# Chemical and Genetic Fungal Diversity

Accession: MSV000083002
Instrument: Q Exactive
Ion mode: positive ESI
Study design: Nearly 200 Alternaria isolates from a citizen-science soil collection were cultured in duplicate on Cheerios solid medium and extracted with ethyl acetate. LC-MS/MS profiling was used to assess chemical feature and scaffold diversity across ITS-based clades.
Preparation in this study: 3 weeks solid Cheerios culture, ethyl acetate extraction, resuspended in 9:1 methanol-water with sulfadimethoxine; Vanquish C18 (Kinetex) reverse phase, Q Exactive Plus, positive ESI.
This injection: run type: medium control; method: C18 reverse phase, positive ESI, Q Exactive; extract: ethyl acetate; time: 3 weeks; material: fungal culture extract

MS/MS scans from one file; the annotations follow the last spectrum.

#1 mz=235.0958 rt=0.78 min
161.0956:14[C11H13O+ (loss of C2H2O3)] 174.0670:9[C11H10O2+•] 175.0748:25[C11H11O2+ (loss of C2H4O2)] 185.0592:13[C12H9O2+ (loss of CH6O2)] 189.0905:29[C12H13O2+ (loss of CH2O2)] 191.0697:55[C11H11O3+ (loss of C2H4O)] 193.0489:24[C10H9O4+ (loss of C3H6)] 207.0645:11[C11H11O4+ (loss of C2H4)] 217.0852:82[C13H13O3+ (loss of H2O)] 235.0957:100[C13H15O4+ (precursor)]
#2 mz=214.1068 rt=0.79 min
57.0700:12[C4H9+] 85.0645:7[C5H9O+] 86.0961:11[C5H12N+] 149.9400:8 172.0963:100[C8H14NO3+ (loss of C2H2O)] 214.1069:23[C10H16NO4+ (precursor)]
#3 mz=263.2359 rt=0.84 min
67.0542:42[C5H7+] 81.0696:73[C6H9+] 95.0853:86[C7H11+] 109.1009:59[C8H13+] 217.0496:46 217.0852:56 219.0647:45 245.0799:53 245.2255:66[C18H29+ (loss of H2O)] 263.2359:100[C18H31O+ (precursor)]
#4 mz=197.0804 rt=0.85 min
125.0229:51[C6H5O3+ (loss of C4H8O)] 125.0593:33[C7H9O2+ (loss of C3H4O2)] 137.0593:44[C8H9O2+ (loss of C2H4O2)] 139.0385:37[C7H7O3+ (loss of C3H6O)] 139.0748:26[C8H11O2+ (loss of C2H2O2)] 142.0494:45 153.0904:100[C9H13O2+ (loss of CO2)] 180.1013:30 181.0853:48 197.0804:55[C10H13O4+ (precursor)]
#5 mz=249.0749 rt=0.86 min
175.0753:36[C11H11O2+ (loss of C2H2O3)] 177.0903:25[C11H13O2+ (loss of C2O3)] 189.1635:24 203.0692:45[C12H11O3+ (loss of CH2O2)] 205.0852:67[C12H13O3+ (loss of CO2)] 208.0940:37 221.0801:100[C12H13O4+ (loss of CO)] 226.9217:43 231.0647:57[C13H11O4+ (loss of H2O)] 249.0754:99[C13H13O5+ (precursor)]

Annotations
1 (235.0958): Ion C13H15O4+, likely [M+H]+ of C13H14O4; structure open.
2 (214.1068): Ion formula C10H16NO4+; adduct and structure open.
3 (263.2359): Ion formula C18H31O+; adduct and structure open.
4 (197.0804): Ion formula C10H13O4+; adduct and structure open.
5 (249.0749): Ion formula C13H13O5+; adduct and structure open.
